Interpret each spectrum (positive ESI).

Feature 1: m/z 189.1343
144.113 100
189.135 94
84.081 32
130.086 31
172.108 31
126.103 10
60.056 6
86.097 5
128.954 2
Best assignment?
Level 2: Homoarginine | C7H16N4O2 | [M+H]+ | N=C(N)NCCCCC(N)C(=O)O Isomers are not excluded. tR 13.3 min. Collision energy 35.
Assigned peaks: 189.135 C7H17N4O2+ (precursor); 172.108 C7H14N3O2+ (NH3 lost); 144.113 C6H14N3O+ (CH3NO lost); 130.086 C6H12NO2+ (*CCCCC(N)C(=O)O); 126.103 C6H12N3+ (CH5NO2 lost); 86.097 C5H12N+ (C2H5N3O2 lost); 84.081 C5H10N+ (C2H7N3O2 lost)

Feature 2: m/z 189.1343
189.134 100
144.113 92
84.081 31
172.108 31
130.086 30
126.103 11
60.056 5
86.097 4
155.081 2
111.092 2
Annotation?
[M+H]+, C7H16N4O2, N=C(N)NCCCCC(N)C(=O)O, Homoarginine [level 2]. tR 13.7 min. Collision energy 35.
Assigned peaks: 189.134 C7H17N4O2+ (precursor); 172.108 C7H14N3O2+ (NH3 lost); 144.113 C6H14N3O+ (CH3NO lost); 130.086 C6H12NO2+ (*CCCCC(N)C(=O)O); 126.103 C6H12N3+ (CH5NO2 lost); 111.092 C6H11N2+ (CH6N2O2 lost); 86.097 C5H12N+ (C2H5N3O2 lost); 84.081 C5H10N+ (C2H7N3O2 lost)

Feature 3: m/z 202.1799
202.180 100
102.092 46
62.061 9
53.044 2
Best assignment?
Composition C11H24NO2+; not identified further. tR 14.1 min. Collision energy 35.
Ranked candidates for C11H23NO2 [M+H]+: 4-Hydroxy-1-(2-hydroxyethyl)-2,2,6,6-tetramethylpiperidine, CC1(C)CC(O)CC(C)(C)N1CCO, p=24%; not listed, p=76%
Assigned peaks: 202.180 C11H24NO2+ (precursor); 102.092 C5H12NO+ (C6H12O lost); 62.061 C2H8NO+ (C9H16O lost)

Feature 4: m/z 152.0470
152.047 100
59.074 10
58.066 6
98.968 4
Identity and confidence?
Composition C6H11KNO+; not identified further. Another ion of the same compound would help confirm this. tR 16.2 min. Collision energy 35.
Assigned peaks: 152.047 C6H11KNO+ (precursor); 58.066 C3H8N+ (C3H3KO lost)

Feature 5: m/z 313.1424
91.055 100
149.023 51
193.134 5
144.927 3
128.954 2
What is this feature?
Composition C19H21O4+; not identified further. tR 17.4 min. Collision energy 35.
Assigned peaks: 149.023 C8H5O3+ (C11H16O lost); 91.055 C7H7+

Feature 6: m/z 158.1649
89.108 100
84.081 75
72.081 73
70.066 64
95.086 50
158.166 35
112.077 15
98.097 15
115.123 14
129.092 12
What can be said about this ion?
Ion C8H20N3+, likely [M+H]+ of C8H19N3; structure open. Class: Organonitrogen compounds. tR 17.4 min. Collision energy 35.
Ranked candidates for C8H19N3 [M+H]+: NCC=CCNCCCCN (in silico), p=15%; CNCCCNCC=CCN (in silico), p=3%; not listed, p=82%
Assigned peaks: 158.166 C8H20N3+ (precursor); 115.123 C6H15N2+ (C2H5N lost); 98.097 C6H12N+ (C2H8N2 lost); 89.108 C4H13N2+ (C4H7N lost); 84.081 C5H10N+ (C3H10N2 lost); 72.081 C4H10N+ (C4H10N2 lost); 70.066 C4H8N+ (C4H12N2 lost)

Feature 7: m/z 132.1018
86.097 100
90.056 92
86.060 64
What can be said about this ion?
Ion C6H14NO2+, likely [M+H]+ of C6H13NO2; structure open. tR 17.6 min. Collision energy 35.
Ranked candidates for C6H13NO2 [M+H]+: Isoleucine, CCC(C)C(N)C(=O)O, p=10%; not listed, p=90%
Assigned peaks: 90.056 C3H8NO2+ (C3H6 lost); 86.097 C5H12N+ (CH2O2 lost); 86.060 C4H8NO+ (C2H6O lost)

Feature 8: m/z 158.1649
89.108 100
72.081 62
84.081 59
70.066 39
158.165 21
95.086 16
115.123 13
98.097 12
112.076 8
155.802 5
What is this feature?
Ion C8H20N3+, likely [M+H]+ of C8H19N3; structure open. tR 17.8 min. Collision energy 35.
Ranked candidates for C8H19N3 [M+H]+: NCC=CCNCCCCN (in silico), p=15%; CNCCCNCC=CCN (in silico), p=3%; not listed, p=82%
Assigned peaks: 158.165 C8H20N3+ (precursor); 115.123 C6H15N2+ (C2H5N lost); 98.097 C6H12N+ (C2H8N2 lost); 89.108 C4H13N2+ (C4H7N lost); 84.081 C5H10N+ (C3H10N2 lost); 72.081 C4H10N+ (C4H10N2 lost); 70.066 C4H8N+ (C4H12N2 lost)

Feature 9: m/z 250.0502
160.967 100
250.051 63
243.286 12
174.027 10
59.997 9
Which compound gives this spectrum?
Composition C7H17KNO4S+; not identified further. Another ion of the same compound would help confirm this. tR 18.5 min. Collision energy 35.
Assigned peaks: 250.051 C7H17KNO4S+ (precursor); 160.967 C3H6KO3S+ (C4H11NO lost)

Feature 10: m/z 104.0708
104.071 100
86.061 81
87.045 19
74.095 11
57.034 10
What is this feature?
Composition C4H10NO2+; not identified further. tR 18.6 min. Collision energy 35.
Ranked candidates for C4H9NO2 [M+H]+: HBA, CC(O)CC(N)=O, p=6%; amino(oxetan-3-yl)methanol, NC(O)C1COC1, p=4%; 3-amino-2-hydroxybutanal, CC(N)C(O)C=O, p=4%; not listed, p=86%
Assigned peaks: 104.071 C4H10NO2+ (precursor); 87.045 C4H7O2+ (NH3 lost); 86.061 C4H8NO+ (H2O lost); 57.034 C3H5O+ (CH5NO lost)

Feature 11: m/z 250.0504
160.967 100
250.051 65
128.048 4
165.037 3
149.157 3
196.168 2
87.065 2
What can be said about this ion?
Composition C7H17KNO4S+; not identified further. Another ion of the same compound would help confirm this. tR 18.9 min. Collision energy 35.
Assigned peaks: 250.051 C7H17KNO4S+ (precursor); 160.967 C3H6KO3S+ (C4H11NO lost); 128.048 C4H11KNO+ (C3H6O3S lost)

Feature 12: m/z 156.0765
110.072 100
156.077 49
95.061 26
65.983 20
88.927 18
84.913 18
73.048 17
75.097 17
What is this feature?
Ion C6H10N3O2+, likely [M+H]+ of C6H9N3O2; structure open. tR 19.5 min. Collision energy 35.
Ranked candidates for C6H9N3O2 [M+H]+: histidine, NC(Cc1c[nH]cn1)C(=O)O, p=46%; Cc1ncc(N)n1CC(=O)O (in silico), p=3%; not listed, p=51%
Assigned peaks: 156.077 C6H10N3O2+ (precursor); 110.072 C5H8N3+ (CH2O2 lost); 95.061 C5H7N2+ (CH3NO2 lost)

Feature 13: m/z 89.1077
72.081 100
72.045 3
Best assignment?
Composition C4H13N2+; not identified further. tR 19.6 min. Collision energy 35.
Ranked candidates for C4H12N2 [M+H]+: Putrescine, NCCCCN, p=7%; 1,1-Dimethylethylenediamine, CN(C)CCN, p=5%; N-Ethylethylenediamine, CCNCCN, p=4%; not listed, p=84%
Assigned peaks: 72.081 C4H10N+ (NH3 lost)

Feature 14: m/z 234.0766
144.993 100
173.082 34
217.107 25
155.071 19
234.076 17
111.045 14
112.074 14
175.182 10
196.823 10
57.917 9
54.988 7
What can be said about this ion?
Composition C7H17NNaO4S+; not identified further. Another ion of the same compound would help confirm this. tR 19.8 min. Collision energy 35.
Assigned peaks: 234.076 C7H17NNaO4S+ (precursor); 144.993 C3H6NaO3S+ (C4H11NO lost); 112.074 C4H11NNaO+ (C3H6O3S lost); 111.045 C6H7O2+ (CH10NNaO2S lost)

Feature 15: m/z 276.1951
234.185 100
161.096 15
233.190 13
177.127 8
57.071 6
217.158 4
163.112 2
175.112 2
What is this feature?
Composition C17H26NO2+; not identified further. tR 22.8 min. Collision energy 35.
Ranked candidates for C17H25NO2 [M+H]+: CC(C)(C)c1cc(C2CC(=O)N2)cc(C(C)(C)C)c1O (in silico), p=10%; 3-(3,5-ditert-butyl-2-hydroxyphenyl)prop-2-enamide, CC(C)(C)c1cc(C=CC(N)=O)c(O)c(C(C)(C)C)c1, p=3%; not listed, p=87%
Assigned peaks: 234.185 C15H24NO+ (C2H2O lost); 233.190 C16H25O+ (HNCO lost); 217.158 C15H21O+ (C2H5NO lost); 177.127 C12H17O+ (C5H9NO lost); 161.096 C11H13O+ (C6H13NO lost); 57.071 C4H9+

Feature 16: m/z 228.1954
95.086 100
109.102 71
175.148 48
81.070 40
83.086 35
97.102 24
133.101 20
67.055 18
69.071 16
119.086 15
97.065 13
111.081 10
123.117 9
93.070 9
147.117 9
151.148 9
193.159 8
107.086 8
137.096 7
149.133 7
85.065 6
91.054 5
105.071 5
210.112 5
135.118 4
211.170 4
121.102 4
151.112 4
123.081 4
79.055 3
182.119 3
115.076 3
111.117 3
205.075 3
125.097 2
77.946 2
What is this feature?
Composition C13H26NO2+; not identified further. Class: Fatty Acyls. tR 22.9 min. Collision energy 35.
Assigned peaks: 211.170 C13H23O2+ (NH3 lost); 193.159 C13H21O+ (H2O + NH3 lost); 175.148 C13H19+ (2 H2O + NH3 lost); 151.148 C11H19+ (C2H7NO2 lost); 149.133 C11H17+ (C2H9NO2 lost); 147.117 C11H15+ (C2H11NO2 lost); 135.118 C10H15+ (C3H11NO2 lost); 133.101 C10H13+ (C3H13NO2 lost); 123.117 C9H15+ (C4H11NO2 lost); 119.086 C9H11+ (C4H15NO2 lost); 111.081 C7H11O+ (C6H15NO lost); 109.102 C8H13+ (C5H13NO2 lost); 107.086 C8H11+ (C5H15NO2 lost); 105.071 C8H9+ (C5H17NO2 lost); 97.102 C7H13+ (C6H13NO2 lost); 97.065 C6H9O+ (C7H17NO lost); 95.086 C7H11+ (C6H15NO2 lost); 93.070 C7H9+ (C6H17NO2 lost); 91.054 C7H7+ (C6H19NO2 lost); 85.065 C5H9O+ (C8H17NO lost); 83.086 C6H11+ (C7H15NO2 lost); 81.070 C6H9+ (C7H17NO2 lost); 69.071 C5H9+ (C8H17NO2 lost); 67.055 C5H7+ (C8H19NO2 lost)

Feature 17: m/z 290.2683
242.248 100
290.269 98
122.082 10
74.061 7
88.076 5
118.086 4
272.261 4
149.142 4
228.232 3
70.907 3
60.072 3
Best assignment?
Ion C16H36NO3+, likely [M+H]+ of C16H35NO3; structure open. tR 22.9 min. Collision energy 35.
Ranked candidates for C16H35NO3 [M+H]+: N,N-bis(2-hydroxyethyl)dodecan-1-amine oxide, CCCCCCCCCCCC[N+]([O-])(CCO)CCO, p=46%; not listed, p=54%
Assigned peaks: 290.269 C16H36NO3+ (precursor); 242.248 C15H32NO+ (CH4O2 lost); 122.082 C4H12NO3+ (C12H24 lost); 118.086 C5H12NO2+ (C11H24O lost); 88.076 C4H10NO+; 74.061 C3H8NO+

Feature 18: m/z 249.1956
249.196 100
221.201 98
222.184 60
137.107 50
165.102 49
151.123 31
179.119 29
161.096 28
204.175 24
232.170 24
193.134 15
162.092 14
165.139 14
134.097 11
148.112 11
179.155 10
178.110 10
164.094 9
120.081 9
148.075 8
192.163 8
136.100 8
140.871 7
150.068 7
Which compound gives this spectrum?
Composition C15H25N2O+; not identified further. tR 23.0 min. Collision energy 35.
Assigned peaks: 249.196 C15H25N2O+ (precursor); 232.170 C15H22NO+ (NH3 lost); 222.184 C14H24NO+ (HCN lost); 221.201 C14H25N2+ (CO lost); 204.175 C14H22N+ (CH3NO lost); 193.134 C11H17N2O+ (C4H8 lost); 179.155 C11H19N2+ (C4H6O lost); 179.119 C10H15N2O+ (C5H10 lost); 165.139 C10H17N2+ (C5H8O lost); 165.102 C9H13N2O+ (C6H12 lost); 162.092 C10H12NO+ (C5H13N lost); 161.096 C11H13O+ (C4H12N2 lost); 151.123 C9H15N2+ (C6H10O lost); 148.112 C10H14N+ (C5H11NO lost); 148.075 C9H10NO+ (C6H15N lost); 137.107 C8H13N2+ (C7H12O lost); 134.097 C9H12N+ (C6H13NO lost); 120.081 C8H10N+ (C7H15NO lost)

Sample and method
Sample origin: Mus musculus
MS platform: Thermo Q Exactive Orbitrap
Health: normal pregnancy (euglycemic)
Treatment: 13C-glucose infusion of dam for 3 hours
Time: embryonic day 15
Material: fetal brain
Genotype: wild type dam
Sample: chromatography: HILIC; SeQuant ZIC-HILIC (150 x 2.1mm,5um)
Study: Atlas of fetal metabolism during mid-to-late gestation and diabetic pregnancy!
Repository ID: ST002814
